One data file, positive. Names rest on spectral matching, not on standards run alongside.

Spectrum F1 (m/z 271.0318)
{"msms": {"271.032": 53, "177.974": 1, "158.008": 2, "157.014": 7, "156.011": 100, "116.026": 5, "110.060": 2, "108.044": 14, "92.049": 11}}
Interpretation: Neutral formula C9H10N4O2S2 ([M+H]+); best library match sulfamethizole, SMILES Cc1nnc(NS(=O)(=O)c2ccc(N)cc2)s1. Regioisomers cannot be ruled out by MS2. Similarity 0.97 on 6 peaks. RT = 2.2 min.
Peak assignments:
  271.032 C9H11N4O2S2+ (precursor)
  158.008 C6H8NS2+ (loss of C3H3N3O2)
  156.011 C6H6NO2S+ from *S(=O)(=O)c1ccc(N)cc1
  116.026 C3H6N3S+ (loss of C6H5NO2S)
  108.044 C6H6NO+ (loss of C3H5N3OS2)
  92.049 C6H6N+ from *c1ccc(N)cc1

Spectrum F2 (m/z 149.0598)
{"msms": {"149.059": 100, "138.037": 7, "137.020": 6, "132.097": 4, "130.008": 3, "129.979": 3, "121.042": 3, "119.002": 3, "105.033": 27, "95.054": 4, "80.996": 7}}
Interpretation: Likely formula C9H8O2 ([M+H]+, ion C9H9O2+). RT = 2.4 min.
Peak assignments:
  149.059 C9H9O2+ (precursor)
  105.033 C7H5O+ (loss of C2H4O)
  80.996 C4HO2+ (loss of C5H8)
Structure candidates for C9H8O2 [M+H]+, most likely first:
  Vinyl benzoate, C=COC(=O)c1ccccc1 (42%)
  4-methylidene-1,3-benzodioxine, C=C1OCOc2ccccc21 (7%)
  something else (51%)

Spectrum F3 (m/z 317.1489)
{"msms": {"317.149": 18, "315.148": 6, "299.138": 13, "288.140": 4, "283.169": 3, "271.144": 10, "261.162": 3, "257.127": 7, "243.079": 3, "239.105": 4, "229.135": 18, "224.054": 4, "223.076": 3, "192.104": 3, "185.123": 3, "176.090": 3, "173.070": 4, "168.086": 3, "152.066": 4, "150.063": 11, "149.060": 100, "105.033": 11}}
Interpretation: Likely formula C17H20N2O4 ([M+H]+, ion C17H21N2O4+). RT = 3.9 min.
Peak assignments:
  317.149 C17H21N2O4+ (precursor)
  299.138 C17H19N2O3+ (loss of H2O)
  271.144 C16H19N2O2+ (loss of CH2O2)
  257.127 C15H17N2O2+ (loss of C2H4O2)
  229.135 C14H17N2O+ (loss of C3H4O3)
  173.070 C10H9N2O+ (loss of C7H12O3)
  149.060 C9H9O2+ (loss of C8H12N2O2)
  105.033 C7H5O+

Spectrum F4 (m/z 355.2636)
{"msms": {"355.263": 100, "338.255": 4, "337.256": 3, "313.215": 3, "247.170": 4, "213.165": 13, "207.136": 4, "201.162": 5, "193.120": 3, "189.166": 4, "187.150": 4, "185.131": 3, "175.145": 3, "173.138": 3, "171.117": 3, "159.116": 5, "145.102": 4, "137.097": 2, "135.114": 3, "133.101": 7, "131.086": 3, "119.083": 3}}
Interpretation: Composition C24H35O2+; not identified further. May be an in-source fragment. RT = 3.9 min.
Peak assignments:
  355.263 C24H35O2+ (precursor)
  313.215 C21H29O2+ (loss of C3H6)
  247.170 C16H23O2+ (loss of C8H12)
  213.165 C16H21+ (loss of C8H14O2)
  201.162 C15H21+ (loss of C9H14O2)
  187.150 C14H19+ (loss of C10H16O2)
  185.131 C14H17+ (loss of C10H18O2)
  171.117 C13H15+ (loss of C11H20O2)
  159.116 C12H15+ (loss of C12H20O2)
  145.102 C11H13+
  137.097 C9H13O+
  133.101 C10H13+
  131.086 C10H11+

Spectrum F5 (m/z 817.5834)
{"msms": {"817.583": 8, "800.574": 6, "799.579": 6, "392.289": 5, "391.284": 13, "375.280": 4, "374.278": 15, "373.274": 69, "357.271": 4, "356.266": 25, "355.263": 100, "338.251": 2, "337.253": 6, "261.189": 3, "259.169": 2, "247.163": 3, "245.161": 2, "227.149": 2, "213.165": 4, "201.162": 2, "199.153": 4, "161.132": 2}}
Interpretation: Composition C48H81O10+; not identified further. RT = 3.9 min.
Peak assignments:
  817.583 C48H81O10+ (precursor)
  391.284 C24H39O4+
  373.274 C24H37O3+
  355.263 C24H35O2+
  337.253 C24H33O+
Structure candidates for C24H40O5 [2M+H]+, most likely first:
  cholic acid, CC(CCC(=O)O)C1CCC2C3C(O)CC4CC(O)CCC4(C)C3CC(O)C12C (30%)
  something else (70%)

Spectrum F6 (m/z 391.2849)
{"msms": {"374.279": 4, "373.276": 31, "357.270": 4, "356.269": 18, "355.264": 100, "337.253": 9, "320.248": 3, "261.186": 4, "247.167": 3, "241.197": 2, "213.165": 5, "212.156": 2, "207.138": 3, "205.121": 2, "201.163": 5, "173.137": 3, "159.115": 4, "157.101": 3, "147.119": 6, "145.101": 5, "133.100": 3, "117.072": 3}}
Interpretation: Composition C24H39O4+; not identified further. Class: Steroids and steroid derivatives. RT = 3.9 min.
Peak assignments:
  373.276 C24H37O3+ (loss of H2O)
  355.264 C24H35O2+ (loss of 2 H2O)
  337.253 C24H33O+ (loss of 3 H2O)
  213.165 C16H21+ (loss of C8H18O4)
  201.163 C15H21+ (loss of C9H18O4)
  145.101 C11H13+

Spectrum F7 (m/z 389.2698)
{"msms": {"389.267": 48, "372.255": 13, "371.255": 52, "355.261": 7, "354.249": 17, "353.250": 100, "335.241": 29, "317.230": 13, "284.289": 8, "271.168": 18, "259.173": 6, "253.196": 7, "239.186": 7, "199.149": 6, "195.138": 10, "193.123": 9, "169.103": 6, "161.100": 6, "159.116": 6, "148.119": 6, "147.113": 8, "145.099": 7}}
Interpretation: Composition C24H37O4+; not identified further. RT = 4.2 min.
Peak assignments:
  389.267 C24H37O4+ (precursor)
  353.250 C24H33O2+ (loss of 2 H2O)
  271.168 C18H23O2+ (loss of C6H14O2)
  253.196 C19H25+ (loss of C5H12O4)
  199.149 C15H19+ (loss of C9H18O4)
  195.138 C12H19O2+ (loss of C12H18O2)
  193.123 C12H17O2+ (loss of C12H20O2)
  159.116 C12H15+
Structure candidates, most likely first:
  3,12-Diketocholanic acid, CC(CCC(=O)O)C1CCC2C3CCC4CC(=O)CCC4(C)C3CC(=O)C12C as [M+H]+ (10%)
  7-Ketodeoxycholic acid, CC(CCC(=O)O)C1CCC2C3C(=O)CC4CC(O)CCC4(C)C3CC(O)C12C as [M+H-H2O]+ (5%)
  7alpha-hydroxy-3-oxochol-4-en-24-oate, CC(CCC(=O)O)C1CCC2C3C(O)CC4=CC(=O)CCC4(C)C3CCC12C as [M+H]+ (4%)
  something else (81%)

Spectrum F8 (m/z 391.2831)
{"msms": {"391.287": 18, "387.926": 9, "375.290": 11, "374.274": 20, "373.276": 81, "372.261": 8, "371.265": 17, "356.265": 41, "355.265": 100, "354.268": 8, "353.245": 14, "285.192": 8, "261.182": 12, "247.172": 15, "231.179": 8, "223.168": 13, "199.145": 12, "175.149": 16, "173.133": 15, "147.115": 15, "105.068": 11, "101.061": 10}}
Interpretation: Composition C24H39O4+; not identified further. RT = 4.5 min.
Peak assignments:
  391.287 C24H39O4+ (precursor)
  373.276 C24H37O3+ (loss of H2O)
  355.265 C24H35O2+ (loss of 2 H2O)
  175.149 C13H19+
  173.133 C13H17+
  101.061 C5H9O2+

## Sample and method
Source: Homo sapiens
Instrument: impact
Study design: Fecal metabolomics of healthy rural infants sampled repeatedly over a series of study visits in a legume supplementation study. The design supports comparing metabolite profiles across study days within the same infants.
Extract: ethanol-water (9:1)
Clinical group: healthy
Method: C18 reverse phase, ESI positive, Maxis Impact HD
Time: day 12
Material: feces
Study: Malawi Legume Study
Tags: Stool, metabolomics
